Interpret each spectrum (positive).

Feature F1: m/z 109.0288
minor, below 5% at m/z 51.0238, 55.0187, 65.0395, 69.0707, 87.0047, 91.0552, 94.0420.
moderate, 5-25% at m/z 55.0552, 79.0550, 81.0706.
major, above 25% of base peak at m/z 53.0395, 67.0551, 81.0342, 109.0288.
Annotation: Ion formula C6H5O2+; adduct and structure open. Energy setting: 27.5.
Fragment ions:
- 53.0395 C4H5+ loss of C2O2
- 55.0187 C3H3O+ loss of C3H2O
- 81.0342 C5H5O+ loss of CO
- 109.0288 precursor
Candidates, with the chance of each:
- 5-Hydroxymethyl-2-furancarboxaldehyde, O=Cc1ccc(CO)o1 as [M+H-H2O]+ 43%
- 1,4-benzoquinone, O=C1C=CC(=O)C=C1 as [M+H]+ 4%
- not listed 53%

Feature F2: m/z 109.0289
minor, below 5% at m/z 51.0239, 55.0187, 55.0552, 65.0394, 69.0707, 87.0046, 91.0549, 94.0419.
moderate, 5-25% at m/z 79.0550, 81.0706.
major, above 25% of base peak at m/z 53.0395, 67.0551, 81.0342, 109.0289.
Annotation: Ion formula C6H5O2+; adduct and structure open. Energy setting: 27.5.
Fragment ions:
- 53.0395 C4H5+ loss of C2O2
- 81.0342 C5H5O+ loss of CO
- 109.0289 precursor
Candidates, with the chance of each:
- 5-Hydroxymethyl-2-furancarboxaldehyde, O=Cc1ccc(CO)o1 as [M+H-H2O]+ 43%
- 1,4-benzoquinone, O=C1C=CC(=O)C=C1 as [M+H]+ 4%
- not listed 53%

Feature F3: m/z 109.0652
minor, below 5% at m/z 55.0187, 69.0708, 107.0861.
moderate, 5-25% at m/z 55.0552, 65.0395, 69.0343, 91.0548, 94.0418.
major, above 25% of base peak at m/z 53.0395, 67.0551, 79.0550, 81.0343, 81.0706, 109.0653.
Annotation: Ion C7H9O+, likely [M+H]+ of C7H8O; structure open. Energy setting: 27.5.
Fragment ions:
- 53.0395 C4H5+ loss of C3H4O
- 55.0552 C4H7+ loss of C3H2O
- 65.0395 C5H5+ loss of C2H4O
- 67.0551 C5H7+ loss of C2H2O
- 69.0343 C4H5O+ loss of C3H4
- 79.0550 C6H7+ loss of CH2O
- 81.0343 C5H5O+ loss of C2H4
- 81.0706 C6H9+ loss of CO
- 91.0548 C7H7+ loss of H2O
- 109.0653 precursor

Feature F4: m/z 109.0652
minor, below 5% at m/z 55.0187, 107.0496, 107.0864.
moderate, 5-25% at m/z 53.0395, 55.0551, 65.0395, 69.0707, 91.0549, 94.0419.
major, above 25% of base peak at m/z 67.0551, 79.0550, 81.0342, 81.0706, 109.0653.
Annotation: Ion C7H9O+, likely [M+H]+ of C7H8O; structure open. Energy setting: 27.5.
Fragment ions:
- 53.0395 C4H5+ loss of C3H4O
- 55.0187 C3H3O+ loss of C4H6
- 55.0551 C4H7+ loss of C3H2O
- 65.0395 C5H5+ loss of C2H4O
- 67.0551 C5H7+ loss of C2H2O
- 79.0550 C6H7+ loss of CH2O
- 81.0342 C5H5O+ loss of C2H4
- 81.0706 C6H9+ loss of CO
- 91.0549 C7H7+ loss of H2O
- 109.0653 precursor

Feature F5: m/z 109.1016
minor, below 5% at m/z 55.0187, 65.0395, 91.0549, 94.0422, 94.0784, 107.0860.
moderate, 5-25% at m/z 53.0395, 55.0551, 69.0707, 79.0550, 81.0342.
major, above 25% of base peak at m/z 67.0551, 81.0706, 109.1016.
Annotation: Ion formula C8H13+; adduct and structure open. Energy setting: 27.5.
Fragment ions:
- 53.0395 C4H5+ loss of C4H8
- 55.0551 C4H7+ loss of C4H6
- 65.0395 C5H5+ loss of C3H8
- 67.0551 C5H7+ loss of C3H6
- 69.0707 C5H9+ loss of C3H4
- 79.0550 C6H7+ loss of C2H6
- 81.0706 C6H9+ loss of C2H4
- 109.1016 precursor

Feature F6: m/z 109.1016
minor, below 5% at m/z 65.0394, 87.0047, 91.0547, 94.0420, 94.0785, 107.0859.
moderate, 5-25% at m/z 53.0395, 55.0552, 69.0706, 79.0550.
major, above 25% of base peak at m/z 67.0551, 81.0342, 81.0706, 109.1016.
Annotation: Ion formula C8H13+; adduct and structure open. Energy setting: 27.5.
Fragment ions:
- 53.0395 C4H5+ loss of C4H8
- 55.0552 C4H7+ loss of C4H6
- 65.0394 C5H5+ loss of C3H8
- 67.0551 C5H7+ loss of C3H6
- 69.0706 C5H9+ loss of C3H4
- 79.0550 C6H7+ loss of C2H6
- 81.0706 C6H9+ loss of C2H4
- 109.1016 precursor

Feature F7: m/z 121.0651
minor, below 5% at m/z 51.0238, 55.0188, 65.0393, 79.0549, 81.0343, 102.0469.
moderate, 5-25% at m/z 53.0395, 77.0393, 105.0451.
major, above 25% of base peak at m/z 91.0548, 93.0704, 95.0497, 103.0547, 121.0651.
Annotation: Ion formula C8H9O+; adduct and structure open. Energy setting: 27.5.
Fragment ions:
- 53.0395 C4H5+ loss of C4H4O
- 77.0393 C6H5+ loss of C2H4O
- 91.0548 C7H7+ loss of CH2O
- 93.0704 C7H9+ loss of CO
- 95.0497 C6H7O+ loss of C2H2
- 103.0547 C8H7+ loss of H2O
- 121.0651 precursor

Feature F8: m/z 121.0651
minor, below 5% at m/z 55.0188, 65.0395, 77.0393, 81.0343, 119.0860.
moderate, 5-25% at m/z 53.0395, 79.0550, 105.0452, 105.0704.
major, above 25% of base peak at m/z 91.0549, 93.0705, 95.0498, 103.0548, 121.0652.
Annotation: Ion formula C8H9O+; adduct and structure open. Likely class: Benzene and substituted derivatives. Energy setting: 27.5.
Fragment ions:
- 53.0395 C4H5+ loss of C4H4O
- 55.0188 C3H3O+ loss of C5H6
- 65.0395 C5H5+ loss of C3H4O
- 77.0393 C6H5+ loss of C2H4O
- 79.0550 C6H7+ loss of C2H2O
- 91.0549 C7H7+ loss of CH2O
- 93.0705 C7H9+ loss of CO
- 95.0498 C6H7O+ loss of C2H2
- 103.0548 C8H7+ loss of H2O
- 121.0652 precursor

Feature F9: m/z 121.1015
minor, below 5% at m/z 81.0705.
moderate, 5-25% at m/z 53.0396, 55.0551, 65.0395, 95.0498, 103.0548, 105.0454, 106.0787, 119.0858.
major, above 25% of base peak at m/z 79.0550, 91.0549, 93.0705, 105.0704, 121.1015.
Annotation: Ion formula C9H13+; adduct and structure open. Energy setting: 27.5.
Fragment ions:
- 53.0396 C4H5+ loss of C5H8
- 55.0551 C4H7+ loss of C5H6
- 65.0395 C5H5+ loss of C4H8
- 79.0550 C6H7+ loss of C3H6
- 81.0705 C6H9+ loss of C3H4
- 91.0549 C7H7+ loss of C2H6
- 93.0705 C7H9+ loss of C2H4
- 105.0704 C8H9+ loss of CH4
- 121.1015 precursor
Candidates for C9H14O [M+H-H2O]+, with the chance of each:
- cyclonona-2,6-dien-1-ol, OC1C=CCCC=CCC1 6%
- nona-3,5,7-trien-2-ol, CC=CC=CC=CC(C)O 3%
- not listed 91%

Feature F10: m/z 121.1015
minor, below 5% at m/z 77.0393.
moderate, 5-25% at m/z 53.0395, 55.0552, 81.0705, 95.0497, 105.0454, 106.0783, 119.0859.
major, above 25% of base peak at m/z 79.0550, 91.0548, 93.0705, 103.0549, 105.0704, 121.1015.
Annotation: Ion formula C9H13+; adduct and structure open. Energy setting: 27.5.
Fragment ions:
- 53.0395 C4H5+ loss of C5H8
- 55.0552 C4H7+ loss of C5H6
- 77.0393 C6H5+ loss of C3H8
- 79.0550 C6H7+ loss of C3H6
- 81.0705 C6H9+ loss of C3H4
- 91.0548 C7H7+ loss of C2H6
- 93.0705 C7H9+ loss of C2H4
- 105.0704 C8H9+ loss of CH4
- 106.0783 C8H10+•
- 121.1015 precursor
Candidates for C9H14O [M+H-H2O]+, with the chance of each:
- cyclonona-2,6-dien-1-ol, OC1C=CCCC=CCC1 6%
- nona-3,5,7-trien-2-ol, CC=CC=CC=CC(C)O 3%
- not listed 91%

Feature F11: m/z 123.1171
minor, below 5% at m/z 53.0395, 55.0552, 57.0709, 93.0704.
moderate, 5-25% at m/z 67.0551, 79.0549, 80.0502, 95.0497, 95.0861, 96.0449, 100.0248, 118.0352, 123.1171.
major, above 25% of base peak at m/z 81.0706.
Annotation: Ion formula C9H15+; adduct and structure open. Energy setting: 27.5.
Fragment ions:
- 55.0552 C4H7+ loss of C5H8
- 57.0709 C4H9+ loss of C5H6
- 67.0551 C5H7+ loss of C4H8
- 79.0549 C6H7+ loss of C3H8
- 81.0706 C6H9+ loss of C3H6
- 95.0861 C7H11+ loss of C2H4
- 123.1171 precursor

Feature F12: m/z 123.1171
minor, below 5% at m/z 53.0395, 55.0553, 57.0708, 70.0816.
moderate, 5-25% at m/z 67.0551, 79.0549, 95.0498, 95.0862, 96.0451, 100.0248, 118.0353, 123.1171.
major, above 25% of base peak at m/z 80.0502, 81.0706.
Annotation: Ion formula C9H15+; adduct and structure open. Energy setting: 27.5.
Fragment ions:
- 53.0395 C4H5+ loss of C5H10
- 67.0551 C5H7+ loss of C4H8
- 79.0549 C6H7+ loss of C3H8
- 81.0706 C6H9+ loss of C3H6
- 95.0862 C7H11+ loss of C2H4
- 123.1171 precursor

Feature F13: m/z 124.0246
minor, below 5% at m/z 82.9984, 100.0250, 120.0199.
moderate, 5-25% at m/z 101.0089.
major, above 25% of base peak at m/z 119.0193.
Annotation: Not annotated. Energy setting: 27.5.

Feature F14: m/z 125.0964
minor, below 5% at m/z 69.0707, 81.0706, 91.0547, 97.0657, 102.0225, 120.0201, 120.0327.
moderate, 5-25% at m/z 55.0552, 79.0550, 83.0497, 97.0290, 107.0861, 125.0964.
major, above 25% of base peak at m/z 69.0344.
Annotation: Ion formula C8H13O+; adduct and structure open. Energy setting: 27.5.
Fragment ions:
- 55.0552 C4H7+ loss of C4H6O
- 69.0344 C4H5O+ loss of C4H8
- 79.0550 C6H7+ loss of C2H6O
- 81.0706 C6H9+ loss of C2H4O
- 83.0497 C5H7O+ loss of C3H6
- 97.0657 C6H9O+ loss of C2H4
- 107.0861 C8H11+ loss of H2O
- 125.0964 precursor
Candidates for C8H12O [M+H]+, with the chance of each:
- 3,5-Dimethyl-2-cyclohexen-1-one, CC1=CC(=O)CC(C)C1 6%
- 2-methylhepta-2,5-dien-4-one, CC=CC(=O)C=C(C)C 3%
- 3,4-dimethylcyclohex-2-en-1-one, CC1=CC(=O)CCC1C 3%
- not listed 88%

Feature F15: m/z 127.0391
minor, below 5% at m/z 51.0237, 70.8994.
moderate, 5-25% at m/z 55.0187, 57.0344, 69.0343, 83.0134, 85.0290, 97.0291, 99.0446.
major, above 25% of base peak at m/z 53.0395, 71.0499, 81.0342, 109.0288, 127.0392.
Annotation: Ion formula C6H7O3+; adduct and structure open. Energy setting: 27.5.
Fragment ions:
- 53.0395 C4H5+ loss of C2H2O3
- 55.0187 C3H3O+ loss of C3H4O2
- 57.0344 C3H5O+ loss of C3H2O2
- 69.0343 C4H5O+ loss of C2H2O2
- 71.0499 C4H7O+ loss of C2O2
- 81.0342 C5H5O+ loss of CH2O2
- 83.0134 C4H3O2+ loss of C2H4O
- 85.0290 C4H5O2+ loss of C2H2O
- 97.0291 C5H5O2+ loss of CH2O
- 99.0446 C5H7O2+ loss of CO
- 109.0288 C6H5O2+ loss of H2O
- 127.0392 precursor

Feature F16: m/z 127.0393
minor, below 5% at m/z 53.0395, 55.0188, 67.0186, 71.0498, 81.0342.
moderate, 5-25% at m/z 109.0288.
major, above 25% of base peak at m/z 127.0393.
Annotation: Ion formula C6H7O3+; adduct and structure open. Energy setting: 27.5.
Fragment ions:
- 53.0395 C4H5+ loss of C2H2O3
- 55.0188 C3H3O+ loss of C3H4O2
- 67.0186 C4H3O+ loss of C2H4O2
- 71.0498 C4H7O+ loss of C2O2
- 81.0342 C5H5O+ loss of CH2O2
- 109.0288 C6H5O2+ loss of H2O
- 127.0393 precursor

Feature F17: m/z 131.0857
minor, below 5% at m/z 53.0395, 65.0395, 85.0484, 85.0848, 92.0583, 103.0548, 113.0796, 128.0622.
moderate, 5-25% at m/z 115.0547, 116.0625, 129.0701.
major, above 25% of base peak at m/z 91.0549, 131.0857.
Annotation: Ion formula C10H11+; adduct and structure open. Energy setting: 27.5.
Fragment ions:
- 91.0549 C7H7+ loss of C3H4
- 103.0548 C8H7+ loss of C2H4
- 115.0547 C9H7+ loss of CH4
- 116.0625 C9H8+•
- 131.0857 precursor

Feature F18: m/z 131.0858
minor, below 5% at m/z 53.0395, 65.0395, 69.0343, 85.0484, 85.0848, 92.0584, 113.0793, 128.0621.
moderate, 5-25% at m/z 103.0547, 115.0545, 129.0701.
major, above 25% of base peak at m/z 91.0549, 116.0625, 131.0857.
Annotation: Ion formula C10H11+; adduct and structure open. Likely class: Benzene and substituted derivatives. Energy setting: 27.5.
Fragment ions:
- 91.0549 C7H7+ loss of C3H4
- 103.0547 C8H7+ loss of C2H4
- 115.0545 C9H7+ loss of CH4
- 116.0625 C9H8+•
- 131.0857 precursor

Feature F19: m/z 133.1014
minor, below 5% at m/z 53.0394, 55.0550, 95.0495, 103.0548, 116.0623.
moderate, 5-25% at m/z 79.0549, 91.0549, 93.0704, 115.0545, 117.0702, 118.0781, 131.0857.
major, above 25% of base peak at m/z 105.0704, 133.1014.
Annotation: Ion formula C10H13+; adduct and structure open. Likely class: Benzene and substituted derivatives. Energy setting: 27.5.
Fragment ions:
- 79.0549 C6H7+ loss of C4H6
- 91.0549 C7H7+ loss of C3H6
- 93.0704 C7H9+ loss of C3H4
- 103.0548 C8H7+ loss of C2H6
- 105.0704 C8H9+ loss of C2H4
- 117.0702 C9H9+ loss of CH4
- 118.0781 C9H10+•
- 133.1014 precursor

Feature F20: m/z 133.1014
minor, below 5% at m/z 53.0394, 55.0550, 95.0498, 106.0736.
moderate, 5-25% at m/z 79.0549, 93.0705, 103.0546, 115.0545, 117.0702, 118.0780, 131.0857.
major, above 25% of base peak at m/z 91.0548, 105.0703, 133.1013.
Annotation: Ion formula C10H13+; adduct and structure open. Energy setting: 27.5.
Fragment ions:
- 55.0550 C4H7+ loss of C6H6
- 79.0549 C6H7+ loss of C4H6
- 91.0548 C7H7+ loss of C3H6
- 93.0705 C7H9+ loss of C3H4
- 103.0546 C8H7+ loss of C2H6
- 105.0703 C8H9+ loss of C2H4
- 117.0702 C9H9+ loss of CH4
- 118.0780 C9H10+•
- 133.1013 precursor

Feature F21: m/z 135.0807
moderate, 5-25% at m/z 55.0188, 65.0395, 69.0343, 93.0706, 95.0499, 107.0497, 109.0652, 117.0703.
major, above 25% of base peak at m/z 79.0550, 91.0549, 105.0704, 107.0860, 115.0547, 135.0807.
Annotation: Ion formula C9H11O+; adduct and structure open. Energy setting: 27.5.
Fragment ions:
- 55.0188 C3H3O+ loss of C6H8
- 65.0395 C5H5+ loss of C4H6O
- 69.0343 C4H5O+ loss of C5H6
- 79.0550 C6H7+ loss of C3H4O
- 91.0549 C7H7+ loss of C2H4O
- 93.0706 C7H9+ loss of C2H2O
- 95.0499 C6H7O+ loss of C3H4
- 105.0704 C8H9+ loss of CH2O
- 107.0497 C7H7O+ loss of C2H4
- 107.0860 C8H11+ loss of CO
- 109.0652 C7H9O+ loss of C2H2
- 117.0703 C9H9+ loss of H2O
- 135.0807 precursor

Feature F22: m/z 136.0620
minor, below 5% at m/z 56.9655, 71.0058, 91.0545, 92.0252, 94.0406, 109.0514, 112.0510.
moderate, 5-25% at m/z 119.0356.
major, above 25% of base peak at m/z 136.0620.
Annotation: Ion formula C5H6N5+; adduct and structure open. Likely class: Imidazopyrimidines. Energy setting: 27.5.
Fragment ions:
- 92.0252 C4H2N3+ loss of CH4N2
- 94.0406 C4H4N3+ loss of CH2N2
- 109.0514 C4H5N4+ loss of HCN
- 119.0356 C5H3N4+ loss of NH3
- 136.0620 precursor

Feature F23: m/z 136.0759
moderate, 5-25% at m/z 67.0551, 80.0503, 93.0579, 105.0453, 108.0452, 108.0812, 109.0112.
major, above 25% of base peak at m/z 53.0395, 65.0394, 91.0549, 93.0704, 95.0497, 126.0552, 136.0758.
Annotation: Ion formula C8H10NO+; adduct and structure open. Energy setting: 27.5.
Fragment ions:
- 53.0395 C4H5+ loss of C4H5NO
- 65.0394 C5H5+ loss of C3H5NO
- 67.0551 C5H7+ loss of C3H3NO
- 80.0503 C5H6N+ loss of C3H4O
- 91.0549 C7H7+ loss of CH3NO
- 93.0704 C7H9+ loss of HNCO
- 95.0497 C6H7O+ loss of C2H3N
- 108.0452 C6H6NO+ loss of C2H4
- 108.0812 C7H10N+ loss of CO
- 136.0758 precursor

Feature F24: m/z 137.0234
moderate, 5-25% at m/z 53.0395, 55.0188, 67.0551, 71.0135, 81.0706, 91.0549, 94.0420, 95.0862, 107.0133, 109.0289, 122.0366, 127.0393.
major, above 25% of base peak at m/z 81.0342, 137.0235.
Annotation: Ion formula C7H5O3+; adduct and structure open. Energy setting: 27.5.
Fragment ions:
- 53.0395 C4H5+ loss of C3O3
- 55.0188 C3H3O+ loss of C4H2O2
- 71.0135 C3H3O2+ loss of C4H2O
- 81.0342 C5H5O+ loss of C2O2
- 109.0289 C6H5O2+ loss of CO
- 137.0235 precursor

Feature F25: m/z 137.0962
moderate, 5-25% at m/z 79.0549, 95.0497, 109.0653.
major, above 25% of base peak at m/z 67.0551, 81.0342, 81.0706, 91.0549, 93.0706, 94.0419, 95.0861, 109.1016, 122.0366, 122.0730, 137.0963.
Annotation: Ion formula C9H13O+; adduct and structure open. Energy setting: 27.5.
Fragment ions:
- 67.0551 C5H7+ loss of C4H6O
- 79.0549 C6H7+ loss of C3H6O
- 81.0342 C5H5O+ loss of C4H8
- 81.0706 C6H9+ loss of C3H4O
- 91.0549 C7H7+ loss of C2H6O
- 93.0706 C7H9+ loss of C2H4O
- 94.0419 C6H6O+•
- 95.0497 C6H7O+ loss of C3H6
- 95.0861 C7H11+ loss of C2H2O
- 109.0653 C7H9O+ loss of C2H4
- 109.1016 C8H13+ loss of CO
- 122.0730 C8H10O+•
- 137.0963 precursor

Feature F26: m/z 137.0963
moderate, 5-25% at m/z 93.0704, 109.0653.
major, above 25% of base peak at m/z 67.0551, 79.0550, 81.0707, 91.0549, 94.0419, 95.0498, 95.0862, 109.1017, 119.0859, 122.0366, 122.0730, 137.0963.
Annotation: Ion formula C9H13O+; adduct and structure open. Energy setting: 27.5.
Fragment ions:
- 67.0551 C5H7+ loss of C4H6O
- 79.0550 C6H7+ loss of C3H6O
- 81.0707 C6H9+ loss of C3H4O
- 91.0549 C7H7+ loss of C2H6O
- 93.0704 C7H9+ loss of C2H4O
- 94.0419 C6H6O+•
- 95.0498 C6H7O+ loss of C3H6
- 95.0862 C7H11+ loss of C2H2O
- 109.0653 C7H9O+ loss of C2H4
- 109.1017 C8H13+ loss of CO
- 119.0859 C9H11+ loss of H2O
- 122.0730 C8H10O+•
- 137.0963 precursor

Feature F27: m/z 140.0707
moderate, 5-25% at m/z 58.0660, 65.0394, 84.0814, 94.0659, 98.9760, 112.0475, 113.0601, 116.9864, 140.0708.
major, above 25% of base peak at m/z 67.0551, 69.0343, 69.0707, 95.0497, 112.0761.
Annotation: Ion formula C7H10NO2+; adduct and structure open. Energy setting: 27.5.
Fragment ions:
- 58.0660 C3H8N+ loss of C4H2O2
- 65.0394 C5H5+ loss of C2H5NO2
- 67.0551 C5H7+ loss of C2H3NO2
- 69.0343 C4H5O+ loss of C3H5NO
- 69.0707 C5H9+ loss of C2HNO2
- 84.0814 C5H10N+ loss of C2O2
- 94.0659 C6H8N+ loss of CH2O2
- 95.0497 C6H7O+ loss of CH3NO
- 112.0761 C6H10NO+ loss of CO
- 113.0601 C6H9O2+ loss of HCN
- 140.0708 precursor

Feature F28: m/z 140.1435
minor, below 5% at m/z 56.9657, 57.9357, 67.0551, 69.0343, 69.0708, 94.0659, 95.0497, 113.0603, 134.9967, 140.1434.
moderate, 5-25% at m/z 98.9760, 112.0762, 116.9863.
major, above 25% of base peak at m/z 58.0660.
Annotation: Unassigned. Energy setting: 27.5.

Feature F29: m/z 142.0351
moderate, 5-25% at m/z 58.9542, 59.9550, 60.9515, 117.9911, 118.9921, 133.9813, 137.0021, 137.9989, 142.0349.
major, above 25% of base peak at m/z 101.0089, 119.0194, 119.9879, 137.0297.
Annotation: No annotation. Energy setting: 27.5.

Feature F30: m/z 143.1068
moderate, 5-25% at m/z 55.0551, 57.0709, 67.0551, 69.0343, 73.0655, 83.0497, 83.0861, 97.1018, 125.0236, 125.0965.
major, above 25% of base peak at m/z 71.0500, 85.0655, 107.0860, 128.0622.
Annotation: Ion formula C8H15O2+; adduct and structure open. Energy setting: 27.5.
Fragment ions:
- 55.0551 C4H7+ loss of C4H8O2
- 57.0709 C4H9+ loss of C4H6O2
- 67.0551 C5H7+ loss of C3H8O2
- 69.0343 C4H5O+ loss of C4H10O
- 71.0500 C4H7O+ loss of C4H8O
- 73.0655 C4H9O+ loss of C4H6O
- 83.0497 C5H7O+ loss of C3H8O
- 83.0861 C6H11+ loss of C2H4O2
- 85.0655 C5H9O+ loss of C3H6O
- 97.1018 C7H13+ loss of CH2O2
- 107.0860 C8H11+ loss of 2 H2O
- 125.0965 C8H13O+ loss of H2O

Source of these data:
Source given for the study: Nephrolepis auriculata
Mass spectrometer: Q Exactive
Title: Reference metabolome of Nephrolepis auriculata, several tissues, redundant spectra removed
